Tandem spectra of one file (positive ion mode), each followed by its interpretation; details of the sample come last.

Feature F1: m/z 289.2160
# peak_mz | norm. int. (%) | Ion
81.0706 | 16.20 | C6H9+
95.0861 | 29.32 | C7H11+ (loss of C12H18O2)
107.0860 | 20.17 | C8H11+ (loss of C11H18O2)
109.1016 | 18.41 | C8H13+ (loss of C11H16O2)
121.1014 | 19.82 | C9H13+ (loss of C10H16O2)
133.1014 | 13.57 | C10H13+ (loss of C9H16O2)
147.1169 | 27.86 | C11H15+ (loss of C8H14O2)
149.1325 | 19.36 | C11H17+ (loss of C8H12O2)
161.1326 | 14.12 | C12H17+ (loss of C7H12O2)
289.2162 | 100.00 | C19H29O2+ (precursor)
Call: Composition C19H29O2+; not identified further. It comes off at 306 s.

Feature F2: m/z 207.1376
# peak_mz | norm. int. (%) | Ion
93.0705 | 10.63 | C7H9+ (loss of C6H10O2)
105.0704 | 15.44 | C8H9+ (loss of C5H10O2)
107.0860 | 10.98 | C8H11+ (loss of C5H8O2)
119.0858 | 20.57 | C9H11+ (loss of C4H8O2)
133.1014 | 9.26 | C10H13+ (loss of C3H6O2)
145.1014 | 9.88 | C11H13+ (loss of C2H6O2)
147.1170 | 100.00 | C11H15+ (loss of C2H4O2)
161.1327 | 12.02 | C12H17+ (loss of CH2O2)
189.1276 | 15.48 | C13H17O+ (loss of H2O)
207.1382 | 19.09 | C13H19O2+ (precursor)
Call: Composition C13H19O2+; not identified further. It comes off at 306 s.

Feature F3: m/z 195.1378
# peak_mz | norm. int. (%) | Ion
81.0706 | 29.27 | C6H9+ (loss of C6H10O2)
93.0705 | 18.47 | C7H9+ (loss of C5H10O2)
95.0861 | 15.50 | C7H11+ (loss of C5H8O2)
107.0860 | 20.57 | C8H11+ (loss of C4H8O2)
133.1013 | 11.37 | C10H13+ (loss of C2H6O2)
135.1171 | 100.00 | C10H15+ (loss of C2H4O2)
149.1327 | 10.25 | C11H17+ (loss of CH2O2)
159.1171 | 10.01 | C12H15+ (loss of 2 H2O)
177.1276 | 30.93 | C12H17O+ (loss of H2O)
195.1384 | 18.43 | C12H19O2+ (precursor)
Call: Composition C12H19O2+; not identified further. Class: Lactones. It comes off at 307 s.

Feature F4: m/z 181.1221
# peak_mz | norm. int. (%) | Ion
81.0706 | 3.74 | 
93.0704 | 16.65 | C7H9+ (loss of C4H8O2)
107.0860 | 7.02 | C8H11+ (loss of C3H6O2)
119.0859 | 9.17 | C9H11+ (loss of C2H6O2)
121.1015 | 100.00 | C9H13+ (loss of C2H4O2)
122.1048 | 5.78 | 
135.1170 | 7.45 | C10H15+ (loss of CH2O2)
145.1013 | 5.50 | C11H13+ (loss of 2 H2O)
163.1119 | 19.15 | C11H15O+ (loss of H2O)
181.1226 | 6.47 | C11H17O2+ (precursor)
Call: Ion C11H17O2+, likely [M+H]+ of C11H16O2; structure open. It comes off at 307 s.

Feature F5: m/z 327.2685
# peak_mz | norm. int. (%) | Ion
107.0859 | 17.93 | C8H11+
147.1168 | 18.77 | C11H15+ (loss of C12H20O)
149.1328 | 14.12 | C11H17+ (loss of C12H18O)
159.1169 | 12.95 | C12H15+ (loss of C11H20O)
161.1324 | 16.03 | C12H17+ (loss of C11H18O)
201.1639 | 19.24 | C15H21+ (loss of C8H14O)
202.0841 | 13.61 | 
215.1796 | 100.00 | C16H23+ (loss of C7H12O)
309.2580 | 35.03 | C23H33+ (loss of H2O)
327.2682 | 82.08 | C23H35O+ (precursor)
Call: Composition C23H35O+; not identified further. Class: Steroids and steroid derivatives. It comes off at 307 s.

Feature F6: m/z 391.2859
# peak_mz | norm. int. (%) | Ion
95.0861 | 30.83 | C7H11+
107.0861 | 33.15 | C8H11+
121.1017 | 33.47 | C9H13+
147.1168 | 28.71 | C11H15+
161.1331 | 30.76 | C12H17+
215.1796 | 88.38 | C16H23+ (loss of C8H16O4)
309.2570 | 28.34 | 
327.2686 | 100.00 | C23H35O+ (loss of CH2O2 + H2O)
355.2634 | 76.22 | C24H35O2+ (loss of 2 H2O)
373.2734 | 41.50 | C24H37O3+ (loss of H2O)
Call: [M+H]+, C24H38O4, CC(CCC(=O)O)C1CCC2C3CCC4CC(O)CCC4(C)C3CC(=O)C12C, 12-Ketolithocholic acid [level 2]. Compound class: Lipids and lipid-like molecules / Steroids and steroid derivatives. It comes off at 308 s.

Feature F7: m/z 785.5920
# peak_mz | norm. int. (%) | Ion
81.0706 | 25.07 | C6H9+
135.1170 | 14.39 | C10H15+
149.1327 | 6.88 | C11H17+
161.1326 | 22.30 | C12H17+
175.1484 | 8.05 | C13H19+
189.1638 | 6.62 | C14H21+
221.1538 | 10.71 | C14H21O2+
339.2684 | 6.82 | C24H35O+
357.2790 | 100.00 | C24H37O2+
358.2823 | 12.16 | 
Call: Composition C48H81O8+; not identified further. Class: Steroids and steroid derivatives. It comes off at 308 s.
Chance of each structure for C24H40O4 [2M+H]+: Hyodeoxycholic acid, CC(CCC(=O)O)C1CCC2C3CC(O)C4CC(O)CCC4(C)C3CCC12C (0.30); ChenoDeoxyCholic acid, CC(CCC(=O)O)C1CCC2C3C(O)CC4CC(O)CCC4(C)C3CCC12C (0.12); CC(CCC(=O)O)C1CCC2C3CCC4CC(O)CCC4(C)C3C(O)CC12C (0.04); something else (0.54)

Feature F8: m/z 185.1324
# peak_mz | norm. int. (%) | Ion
55.0550 | 2.98 | C4H7+ (loss of C10H10)
84.9603 | 4.68 | 
93.0708 | 3.56 | C7H9+ (loss of C7H8)
105.0705 | 3.11 | C8H9+ (loss of C6H8)
129.0703 | 5.52 | C10H9+ (loss of C4H8)
143.0857 | 39.75 | C11H11+ (loss of C3H6)
156.0936 | 2.44 | 
157.1011 | 15.21 | C12H13+ (loss of C2H4)
170.1090 | 6.71 | C13H14+•
185.1327 | 100.00 | C14H17+ (precursor)
Call: Composition C14H17+; not identified further. It comes off at 309 s.

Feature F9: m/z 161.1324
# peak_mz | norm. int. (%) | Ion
56.9657 | 10.58 | 
81.0706 | 20.95 | C6H9+ (loss of C6H8)
91.0549 | 20.86 | C7H7+ (loss of C5H10)
93.0705 | 12.56 | C7H9+ (loss of C5H8)
105.0704 | 56.35 | C8H9+ (loss of C4H8)
119.0859 | 54.93 | C9H11+ (loss of C3H6)
133.1014 | 34.67 | C10H13+ (loss of C2H4)
148.0465 | 37.77 | 
157.1014 | 10.36 | 
161.1327 | 100.00 | C12H17+ (precursor)
Call: Composition C12H17+; not identified further. It comes off at 311 s.

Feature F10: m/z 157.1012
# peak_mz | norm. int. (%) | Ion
91.0550 | 2.30 | C7H7+ (loss of C5H6)
115.0547 | 5.22 | C9H7+ (loss of C3H6)
115.9645 | 3.41 | 
128.0624 | 5.42 | 
129.0701 | 55.91 | C10H9+ (loss of C2H4)
130.0735 | 3.14 | 
141.0698 | 5.09 | C11H9+ (loss of CH4)
142.0779 | 49.61 | C11H10+•
143.0824 | 2.21 | 
157.1014 | 100.00 | C12H13+ (precursor)
Call: Composition C12H13+; not identified further. May be an in-source fragment of F8. It comes off at 311 s.

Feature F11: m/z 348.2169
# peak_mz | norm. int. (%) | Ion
95.0860 | 4.17 | C7H11+
109.1017 | 24.19 | C8H13+
157.1014 | 9.18 | C12H13+ (loss of C8H17NO4)
189.0914 | 10.50 | C12H13O2+ (loss of C8H17NO2)
203.1069 | 52.29 | C13H15O2+ (loss of C7H15NO2)
215.1067 | 7.14 | C14H15O2+ (loss of C6H15NO2)
239.1801 | 11.86 | C18H23+ (loss of C2H7NO4)
285.1851 | 100.00 | C19H25O2+ (loss of CH5NO2)
286.1887 | 11.89 | 
348.2187 | 11.21 | C20H30NO4+ (precursor)
Call: Ion C20H30NO4+, likely [M+NH4]+ of C20H26O4; structure open. Class: Prenol lipids. It comes off at 312 s.
Chance of each structure for C20H26O4 [M+NH4]+: CC(C(=O)O)c1ccc2c(c1)CCC1C(C)(C(=O)O)CCCC21C (0.36); something else (0.64)

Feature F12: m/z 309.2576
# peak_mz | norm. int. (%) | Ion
81.0707 | 9.75 | C6H9+
95.0860 | 9.14 | C7H11+
107.0861 | 9.35 | C8H11+
121.1017 | 9.11 | C9H13+ (loss of C14H20)
145.1011 | 15.67 | C11H13+ (loss of C12H20)
149.1330 | 10.97 | C11H17+ (loss of C12H16)
161.1324 | 9.79 | C12H17+ (loss of C11H16)
199.1483 | 15.09 | C15H19+ (loss of C8H14)
213.1640 | 11.76 | C16H21+ (loss of C7H12)
309.2579 | 100.00 | C23H33+ (precursor)
Call: Composition C23H33+; not identified further. This ion alone may not settle the call. It comes off at 314 s.

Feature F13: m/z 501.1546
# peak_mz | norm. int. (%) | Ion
107.0496 | 100.00 | C7H7O+
151.0391 | 10.00 | C8H7O3+
171.1171 | 23.56 | C13H15+
183.0292 | 8.92 | C8H7O5+
195.0292 | 33.28 | C9H7O5+
271.0597 | 14.55 | 
301.0707 | 11.06 | C16H13O6+
313.0710 | 22.55 | C17H13O6+ (loss of C12H12O2)
395.1125 | 14.83 | C22H19O7+ (loss of C7H6O)
407.1132 | 24.28 | C23H19O7+ (loss of C6H6O)
Call: Ion C29H25O8+, likely [M+H]+ of C29H24O8; structure open. Class: Diarylheptanoids. It comes off at 314 s.
Chance of each structure for C29H24O8 [M+H]+: gericudranin D, O=C1c2c(O)c(Cc3ccc(O)cc3)c(O)c(Cc3ccc(O)cc3)c2OC(c2ccc(O)cc2)C1O (0.13); something else (0.87)

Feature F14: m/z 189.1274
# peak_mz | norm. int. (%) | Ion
128.0623 | 5.64 | 
129.0702 | 14.33 | C10H9+ (loss of C3H8O)
131.0857 | 5.10 | C10H11+ (loss of C3H6O)
142.0777 | 3.11 | 
143.0857 | 69.34 | C11H11+ (loss of C2H6O)
144.0889 | 3.73 | 
156.0936 | 6.97 | C12H12+•
159.1169 | 3.96 | C12H15+ (loss of CH2O)
171.1170 | 41.75 | C13H15+ (loss of H2O)
189.1276 | 100.00 | C13H17O+ (precursor)
Call: Composition C13H17O+; not identified further. It comes off at 315 s.

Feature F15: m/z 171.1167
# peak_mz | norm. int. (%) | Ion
89.0715 | 6.54 | 
100.1124 | 4.74 | 
128.0621 | 8.22 | C10H8+•
129.0702 | 29.59 | C10H9+ (loss of C3H6)
130.0776 | 5.71 | 
142.0778 | 7.45 | 
143.0858 | 80.42 | C11H11+ (loss of C2H4)
148.9773 | 4.34 | 
156.0935 | 14.45 | C12H12+•
171.1171 | 100.00 | C13H15+ (precursor)
Call: Composition C13H15+; not identified further. May be an in-source fragment of F13. It comes off at 315 s.

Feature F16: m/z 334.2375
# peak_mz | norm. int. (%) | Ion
109.1015 | 11.75 | C8H13+
145.1014 | 15.89 | C11H13+ (loss of C9H19NO3)
171.1167 | 10.80 | C13H15+ (loss of C7H17NO3)
189.1277 | 84.23 | C13H17O+ (loss of C7H15NO2)
238.1724 | 14.81 | C18H22+•
253.1953 | 61.82 | C19H25+ (loss of CH7NO3)
271.2059 | 100.00 | C19H27O+ (loss of CH5NO2)
272.2092 | 10.90 | 
299.2010 | 54.20 | C20H27O2+ (loss of H2O + NH3)
334.2410 | 20.29 | C20H32NO3+ (precursor)
Call: Ion C20H32NO3+, likely [M+NH4]+ of C20H28O3; structure open. It comes off at 316 s.
Chance of each structure for C20H28O3 [M+NH4]+: CC(C)(O)c1ccc2c(c1)CCC1C(C)(C(=O)O)CCCC21C (0.18); Majusanic acid E, CC(CO)c1ccc2c(c1)CCC1C(C)(C(=O)O)CCCC21C (0.06); something else (0.76)

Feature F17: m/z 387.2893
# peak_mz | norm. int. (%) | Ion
81.0706 | 29.49 | C6H9+
115.0758 | 30.00 | C6H11O2+
133.1015 | 32.52 | C10H13+
147.1170 | 37.77 | C11H15+
149.0960 | 27.32 | C10H13O+
159.1173 | 55.08 | C12H15+
161.1327 | 44.41 | C12H17+
337.2524 | 32.81 | C24H33O+ (loss of CH6O2)
369.2793 | 100.00 | C25H37O2+ (loss of H2O)
387.2907 | 39.36 | C25H39O3+ (precursor)
Call: Composition C25H39O3+; not identified further. Class: Steroids and steroid derivatives. It comes off at 316 s.

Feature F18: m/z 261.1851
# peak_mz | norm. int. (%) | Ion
95.0862 | 24.05 | C7H11+ (loss of C10H14O2)
119.0861 | 48.27 | C9H11+ (loss of C8H14O2)
133.1017 | 22.41 | C10H13+ (loss of C7H12O2)
147.1173 | 23.36 | C11H15+ (loss of C6H10O2)
161.1326 | 22.28 | C12H17+ (loss of C5H8O2)
201.1274 | 47.41 | C14H17O+ (loss of C3H8O)
201.1643 | 21.14 | C15H21+ (loss of C2H4O2)
215.1436 | 21.55 | C15H19O+ (loss of C2H6O)
243.1380 | 21.95 | 
261.1852 | 100.00 | C17H25O2+ (precursor)
Call: Composition C17H25O2+; not identified further. It comes off at 320 s.

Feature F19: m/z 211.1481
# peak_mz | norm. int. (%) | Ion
81.0705 | 16.85 | C6H9+ (loss of C10H10)
83.0863 | 13.48 | C6H11+ (loss of C10H8)
95.0861 | 30.15 | C7H11+ (loss of C9H8)
141.0699 | 25.88 | C11H9+ (loss of C5H10)
155.0856 | 94.48 | C12H11+ (loss of C4H8)
169.1013 | 33.37 | C13H13+ (loss of C3H6)
175.1485 | 28.10 | 
177.0856 | 20.47 | 
196.1244 | 17.21 | C15H16+•
211.1485 | 100.00 | C16H19+ (precursor)
Call: Composition C16H19+; not identified further. It comes off at 322 s.

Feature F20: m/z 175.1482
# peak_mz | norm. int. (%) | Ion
81.0705 | 17.98 | C6H9+ (loss of C7H10)
91.0548 | 8.27 | C7H7+ (loss of C6H12)
93.0705 | 17.81 | C7H9+ (loss of C6H10)
95.0861 | 14.01 | C7H11+ (loss of C6H8)
105.0704 | 18.20 | C8H9+ (loss of C5H10)
119.0859 | 29.08 | C9H11+ (loss of C4H8)
132.0888 | 4.94 | 
133.1013 | 26.03 | C10H13+ (loss of C3H6)
147.1170 | 22.71 | C11H15+ (loss of C2H4)
175.1483 | 100.00 | C13H19+ (precursor)
Call: Composition C13H19+; not identified further. It comes off at 322 s.

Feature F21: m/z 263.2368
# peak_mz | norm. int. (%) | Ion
67.0550 | 30.42 | C5H7+ (loss of C13H24O)
81.0706 | 61.04 | C6H9+ (loss of C12H22O)
95.0861 | 63.28 | C7H11+ (loss of C11H20O)
109.1016 | 45.85 | C8H13+ (loss of C10H18O)
121.1015 | 28.96 | C9H13+ (loss of C9H18O)
123.1171 | 24.12 | C9H15+ (loss of C9H16O)
133.1014 | 25.27 | C10H13+ (loss of C8H18O)
149.1326 | 23.58 | C11H17+ (loss of C7H14O)
245.2265 | 66.36 | C18H29+ (loss of H2O)
263.2370 | 100.00 | C18H31O+ (precursor)
Call: Composition C18H31O+; not identified further. Class: Fatty Acyls. It comes off at 323 s.

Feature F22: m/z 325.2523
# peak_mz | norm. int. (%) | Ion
95.0861 | 10.28 | C7H11+
107.0862 | 15.03 | C8H11+
109.1015 | 9.71 | C8H13+
121.1015 | 10.07 | C9H13+
147.1171 | 10.25 | C11H15+ (loss of C12H18O)
159.1169 | 10.83 | C12H15+ (loss of C11H18O)
161.1329 | 9.75 | C12H17+ (loss of C11H16O)
215.1795 | 40.06 | C16H23+ (loss of C7H10O)
307.2426 | 35.23 | C23H31+ (loss of H2O)
325.2529 | 100.00 | C23H33O+ (precursor)
Call: Composition C23H33O+; not identified further. It comes off at 323 s.

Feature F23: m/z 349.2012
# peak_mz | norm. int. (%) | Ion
83.0862 | 10.92 | C6H11+
159.1169 | 13.56 | C12H15+ (loss of C8H14O5)
171.1172 | 27.25 | C13H15+ (loss of C7H14O5)
217.1224 | 13.34 | C14H17O2+ (loss of C6H12O3)
257.1899 | 100.00 | C18H25O+ (loss of C2H4O4)
258.1935 | 16.08 | 
285.1847 | 23.73 | C19H25O2+ (loss of CH2O2 + H2O)
303.1967 | 14.87 | C19H27O3+ (loss of CH2O2)
331.1908 | 19.34 | C20H27O4+ (loss of H2O)
349.2006 | 26.86 | C20H29O5+ (precursor)
Call: Ion C20H29O5+, likely [M+H]+ of C20H28O5; structure open. It comes off at 324 s.
Chance of each structure for C20H28O5 [M+H]+: Gibberellin A14, C=C1CC23CC1CCC2C1(C)CCC(O)C(C)(C(=O)O)C1C3C(=O)O (0.25); something else (0.75)

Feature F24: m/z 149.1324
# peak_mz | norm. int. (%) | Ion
67.0550 | 9.32 | C5H7+ (loss of C6H10)
69.0707 | 6.84 | C5H9+ (loss of C6H8)
79.0548 | 16.04 | C6H7+ (loss of C5H10)
81.0706 | 36.16 | C6H9+ (loss of C5H8)
91.0548 | 7.61 | C7H7+ (loss of C4H10)
93.0705 | 61.62 | C7H9+ (loss of C4H8)
107.0860 | 46.53 | C8H11+ (loss of C3H6)
121.0288 | 6.46 | 
121.1015 | 35.69 | C9H13+ (loss of C2H4)
149.1328 | 100.00 | C11H17+ (precursor)
Call: Composition C11H17+; not identified further. May be an in-source fragment. It comes off at 325 s.

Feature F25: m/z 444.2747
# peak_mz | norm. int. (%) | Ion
81.0708 | 11.58 | C6H9+
86.0971 | 61.13 | C5H12N+
107.0868 | 8.07 | 
131.0859 | 30.98 | C10H11+
132.1021 | 35.38 | C6H14NO2+
133.1021 | 20.06 | C10H13+
149.0972 | 14.90 | C10H13O+
239.1795 | 9.15 | C18H23+
285.1847 | 100.00 | C19H25O2+ (loss of C7H13NO3)
398.2708 | 10.07 | C25H36NO3+ (loss of CH2O2)
Call: Ion C26H38NO5+, likely [M+H]+ of C26H37NO5; structure open. Class: Prenol lipids. It comes off at 326 s.
Chance of each structure for C26H37NO5 [M+H]+: CCC(C)C(NC(=O)C(C)c1ccc2c(c1)CCC1C(C)(C(=O)O)CCCC21C)C(=O)O (in silico) (0.10); something else (0.90)

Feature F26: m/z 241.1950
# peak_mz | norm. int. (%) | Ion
95.0862 | 8.45 | C7H11+ (loss of C11H14)
119.0858 | 10.03 | C9H11+ (loss of C9H14)
133.1016 | 9.03 | C10H13+ (loss of C8H12)
145.1015 | 12.88 | C11H13+ (loss of C7H12)
157.1013 | 9.61 | C12H13+ (loss of C6H12)
159.1167 | 13.98 | C12H15+ (loss of C6H10)
171.1170 | 16.41 | C13H15+ (loss of C5H10)
185.1328 | 17.40 | C14H17+ (loss of C4H8)
199.1488 | 9.67 | C15H19+ (loss of C3H6)
241.1953 | 100.00 | C18H25+ (precursor)
Call: Composition C18H25+; not identified further. It comes off at 326 s.

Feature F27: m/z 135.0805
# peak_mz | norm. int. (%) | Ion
67.0551 | 0.94 | C5H7+ (loss of C4H4O)
79.0549 | 13.26 | C6H7+ (loss of C3H4O)
91.0548 | 11.61 | C7H7+ (loss of C2H4O)
93.0704 | 1.31 | C7H9+ (loss of C2H2O)
105.0704 | 5.93 | C8H9+ (loss of CH2O)
107.0860 | 17.00 | C8H11+ (loss of CO)
109.0652 | 5.34 | C7H9O+ (loss of C2H2)
115.0547 | 1.34 | 
119.0606 | 0.98 | 
135.0807 | 100.00 | C9H11O+ (precursor)
Call: Composition C9H11O+; not identified further. It comes off at 329 s.

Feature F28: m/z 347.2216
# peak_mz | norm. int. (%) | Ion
93.0704 | 14.20 | C7H9+
149.0960 | 14.93 | C10H13O+ (loss of C11H18O3)
165.0912 | 100.00 | C10H13O2+ (loss of C11H18O2)
177.0913 | 14.31 | C11H13O2+ (loss of C10H18O2)
203.1071 | 50.24 | C13H15O2+ (loss of C8H16O2)
219.1015 | 43.46 | C13H15O3+ (loss of C8H16O)
231.1018 | 22.50 | C14H15O3+ (loss of C7H16O)
311.2009 | 14.50 | C21H27O2+ (loss of 2 H2O)
329.2121 | 31.42 | C21H29O3+ (loss of H2O)
347.2221 | 19.46 | C21H31O4+ (precursor)
Call: Ion C21H31O4+, likely [M+H]+ of C21H30O4; structure open. It comes off at 330 s.
Chance of each structure for C21H30O4 [M+H]+: Cc1c(C)c2c(c(C)c1O)C=CC(C)(CCCC(C)CCC(=O)O)O2 (in silico) (0.13); something else (0.87)

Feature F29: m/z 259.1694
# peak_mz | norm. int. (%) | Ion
81.0706 | 99.02 | C6H9+ (loss of C11H14O2)
105.0704 | 18.68 | C8H9+ (loss of C9H14O2)
131.0858 | 26.07 | C10H11+ (loss of C7H12O2)
133.1016 | 16.55 | C10H13+ (loss of C7H10O2)
147.1169 | 23.95 | C11H15+ (loss of C6H8O2)
157.1017 | 18.74 | C12H13+ (loss of C5H10O2)
193.1227 | 33.76 | C12H17O2+ (loss of C5H6)
213.1638 | 83.89 | C16H21+ (loss of CH2O2)
224.1242 | 26.76 | 
259.1693 | 100.00 | C17H23O2+ (precursor)
Call: Composition C17H23O2+; not identified further. It comes off at 331 s.

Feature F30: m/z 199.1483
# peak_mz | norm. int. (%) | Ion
74.0973 | 14.22 | 
75.9365 | 6.35 | 
105.0705 | 29.00 | C8H9+ (loss of C7H10)
121.0653 | 20.63 | 
143.0859 | 37.18 | C11H11+ (loss of C4H8)
157.1011 | 24.56 | C12H13+ (loss of C3H6)
162.9987 | 8.03 | 
171.1172 | 10.36 | C13H15+ (loss of C2H4)
197.1012 | 11.27 | 
199.1482 | 100.00 | C15H19+ (precursor)
Call: Composition C15H19+; not identified further. It comes off at 333 s.

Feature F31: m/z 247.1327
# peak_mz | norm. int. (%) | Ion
99.0446 | 50.49 | C5H7O2+ (loss of C10H12O)
119.0859 | 22.73 | C9H11+ (loss of C6H8O3)
124.0872 | 30.71 | 
145.0649 | 33.45 | C10H9O+ (loss of C5H10O2)
159.1170 | 34.08 | C12H15+ (loss of C3H4O3)
185.0962 | 32.35 | C13H13O+ (loss of C2H6O2)
187.1119 | 77.15 | C13H15O+ (loss of C2H4O2)
201.1277 | 61.52 | C14H17O+ (loss of CH2O2)
229.1225 | 100.00 | C15H17O2+ (loss of H2O)
247.1330 | 51.86 | C15H19O3+ (precursor)
Call: Composition C15H19O3+; not identified further. It comes off at 335 s.

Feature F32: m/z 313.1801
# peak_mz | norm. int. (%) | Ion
119.0857 | 29.03 | C9H11+ (loss of C11H14O3)
133.1017 | 14.32 | C10H13+ (loss of C10H12O3)
147.0800 | 19.86 | C10H11O+ (loss of C10H14O2)
157.1013 | 11.90 | C12H13+ (loss of C8H12O3)
171.1169 | 18.31 | C13H15+ (loss of C7H10O3)
185.0968 | 51.81 | C13H13O+ (loss of C7H12O2)
211.1123 | 33.15 | C15H15O+ (loss of C5H10O2)
225.1283 | 15.03 | C16H17O+ (loss of C4H8O2)
267.1750 | 85.64 | C19H23O+ (loss of CH2O2)
313.1804 | 100.00 | C20H25O3+ (precursor)
Call: Composition C20H25O3+; not identified further. It comes off at 335 s.

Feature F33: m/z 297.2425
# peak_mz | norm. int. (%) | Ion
67.0550 | 35.86 | C5H7+
71.0863 | 92.19 | C5H11+
81.0706 | 72.95 | C6H9+
93.0705 | 32.32 | C7H9+
95.0861 | 65.77 | C7H11+
99.0810 | 93.55 | C6H11O+ (loss of C12H22O2)
121.1015 | 43.82 | C9H13+ (loss of C9H20O3)
147.1169 | 60.99 | C11H15+ (loss of C7H18O3)
261.2216 | 38.23 | C18H29O+ (loss of 2 H2O)
279.2320 | 100.00 | C18H31O2+ (loss of H2O)
Call: Composition C18H33O3+; not identified further. It comes off at 337 s.

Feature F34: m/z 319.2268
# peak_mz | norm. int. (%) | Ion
81.0706 | 81.93 | C6H9+
93.0705 | 43.75 | C7H9+
107.0861 | 43.07 | C8H11+
109.1016 | 37.23 | C8H13+
121.1016 | 62.79 | C9H13+ (loss of C11H18O3)
133.1014 | 40.67 | C10H13+ (loss of C10H18O3)
139.1120 | 64.99 | C9H15O+ (loss of C11H16O2)
255.2112 | 45.80 | C19H27+ (loss of CH2O2 + H2O)
273.2215 | 100.00 | C19H29O+ (loss of CH2O2)
319.2270 | 46.85 | C20H31O3+ (precursor)
Call: Composition C20H31O3+; not identified further. Class: Prenol lipids. It comes off at 338 s.

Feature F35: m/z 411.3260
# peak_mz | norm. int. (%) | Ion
81.0705 | 15.56 | C6H9+
95.0858 | 12.66 | C7H11+
135.0809 | 26.17 | C9H11O+
161.0965 | 23.61 | C11H13O+
175.1121 | 100.00 | C12H15O+
189.1276 | 11.57 | C13H17O+
245.1914 | 12.23 | C17H25O+ (loss of C11H18O)
255.1747 | 11.69 | C18H23O+ (loss of C10H20O)
273.1843 | 12.05 | 
411.3267 | 30.81 | C28H43O2+ (precursor)
Call: Composition C28H43O2+; not identified further. Class: Prenol lipids. It comes off at 338 s.

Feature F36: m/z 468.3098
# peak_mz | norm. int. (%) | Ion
60.0817 | 7.54 | C3H10N+
86.0969 | 13.10 | C5H12N+
93.0704 | 7.77 | C7H9+
95.0859 | 13.31 | C7H11+
104.1075 | 91.80 | C5H14NO+
121.1012 | 9.98 | C9H13+
184.0735 | 100.00 | C5H15NO4P+
214.2428 | 7.38 | 
336.2487 | 7.20 | 
468.3037 | 9.06 | 
Call: Lipid: LPC 14:0 (C22H46NO7P, [M+H]+). Branching and the place of the chain on the backbone are not determined. It comes off at 339 s.

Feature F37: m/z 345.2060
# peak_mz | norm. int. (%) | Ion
157.9259 | 4.65 | 
177.0739 | 4.77 | 
187.0756 | 8.28 | C12H11O2+ (loss of C9H18O2)
203.1067 | 100.00 | C13H15O2+ (loss of C8H14O2)
229.1221 | 5.96 | C15H17O2+ (loss of C6H12O2)
229.7674 | 4.44 | 
243.1384 | 14.64 | C16H19O2+ (loss of C5H10O2)
243.1745 | 9.99 | C17H23O+ (loss of C4H6O3)
285.1843 | 6.07 | 
345.2072 | 65.82 | C21H29O4+ (precursor)
Call: Ion C21H29O4+, likely [M+H]+ of C21H28O4; structure open. Class: Prenol lipids. It comes off at 342 s.
Chance of each structure for C21H28O4 [M+H]+: COC(=O)C1(C)CCCC2(C)c3cc(O)c(C(C)C)cc3C(=O)CC12 (0.13); COC(=O)C1(C)CCCC2(C)c3cc(OC)c(C(C)=O)cc3CCC12 (0.10); COC(=O)C1(C)CCCC2(C)c3ccc(C(C)C)cc3OC(=O)CC12 (0.05); something else (0.72)

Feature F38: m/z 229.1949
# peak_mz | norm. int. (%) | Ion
81.0706 | 7.97 | C6H9+ (loss of C11H16)
95.0862 | 9.63 | C7H11+ (loss of C10H14)
119.0858 | 8.39 | C9H11+ (loss of C8H14)
121.1014 | 7.75 | C9H13+ (loss of C8H12)
133.1014 | 11.13 | C10H13+ (loss of C7H12)
135.1171 | 10.59 | C10H15+ (loss of C7H10)
147.1169 | 9.33 | C11H15+ (loss of C6H10)
159.1170 | 8.70 | C12H15+ (loss of C5H10)
173.1327 | 12.18 | C13H17+ (loss of C4H8)
229.1953 | 100.00 | C17H25+ (precursor)
Call: Composition C17H25+; not identified further. It comes off at 343 s.

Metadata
Species: Rattus norvegicus
MS platform: Q Exactive
Study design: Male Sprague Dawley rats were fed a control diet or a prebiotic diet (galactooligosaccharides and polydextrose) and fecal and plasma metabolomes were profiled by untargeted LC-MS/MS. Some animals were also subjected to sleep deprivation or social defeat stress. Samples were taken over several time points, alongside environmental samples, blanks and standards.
Treatment: control diet
Material: feces
Strain: Sprague Dawley
Extract: methanol-water methanol-water (1:1)
Method: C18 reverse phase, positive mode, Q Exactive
Time: time point 2
Latitude and longitude as deposited: 42.06 N, 87.67 W
Data set: ONR Primary - Stool and Plasma
Accession: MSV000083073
